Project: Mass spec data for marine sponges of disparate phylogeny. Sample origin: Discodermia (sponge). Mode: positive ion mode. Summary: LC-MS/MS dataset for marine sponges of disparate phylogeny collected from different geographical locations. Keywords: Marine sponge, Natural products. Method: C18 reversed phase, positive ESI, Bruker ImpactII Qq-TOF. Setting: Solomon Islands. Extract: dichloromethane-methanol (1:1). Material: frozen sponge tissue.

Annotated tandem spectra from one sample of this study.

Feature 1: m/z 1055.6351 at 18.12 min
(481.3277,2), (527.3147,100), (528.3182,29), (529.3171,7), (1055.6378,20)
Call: No annotation.

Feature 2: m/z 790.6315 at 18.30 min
(86.0963,6) C5H12N+, (124.9996,4) C2H6O4P+, (184.0729,100) C5H15NO4P+, (185.0763,10), (790.6324,14) C44H89NO8P+ (precursor)
Call: Fragments are those of a phosphatidylcholine. Mass fits PC 36:0, C44H88NO8P, as [M+H]+.

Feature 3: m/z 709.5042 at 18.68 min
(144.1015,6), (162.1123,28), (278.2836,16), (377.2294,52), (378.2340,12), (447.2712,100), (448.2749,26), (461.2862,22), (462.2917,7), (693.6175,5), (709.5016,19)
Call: Unknown.

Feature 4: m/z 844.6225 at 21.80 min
(86.0965,12) C5H12N+, (104.1073,66) C5H14NO+, (105.1102,6), (124.9997,11) C2H6O4P+, (168.0782,9) C5H15NO3P+, (184.0736,100) C5H15NO4P+, (185.0766,9), (550.4611,35) C37H60NO2+, (551.4649,12), (552.4680,2), (844.6211,8) C50H87NO7P+ (precursor)
Call: Level 3: PC O-42:8 | C50H86NO7P | [M+H]+. Only the total of carbons and double bonds is known.

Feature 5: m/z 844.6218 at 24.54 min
(104.1071,64) C5H14NO+, (105.1106,3), (124.9996,6) C2H6O4P+, (168.0787,5) C5H15NO3P+, (184.0731,100) C5H15NO4P+, (185.0762,4), (550.4600,37), (551.4631,12), (844.6218,21) C50H87NO7P+ (precursor)
Call: ether phosphatidylcholine; PC O-42:8; C50H86NO7P; [M+H]+.

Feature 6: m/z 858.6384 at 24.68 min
(104.1071,34) C5H14NO+, (124.9994,4) C2H6O4P+, (168.0790,2), (184.0731,100) C5H15NO4P+, (185.0760,6), (564.4752,16), (565.4792,6), (856.7168,7), (858.6384,12) C51H89NO7P+ (precursor)
Call: Precursor ion composition C51H89NO7P+; no structure assigned.
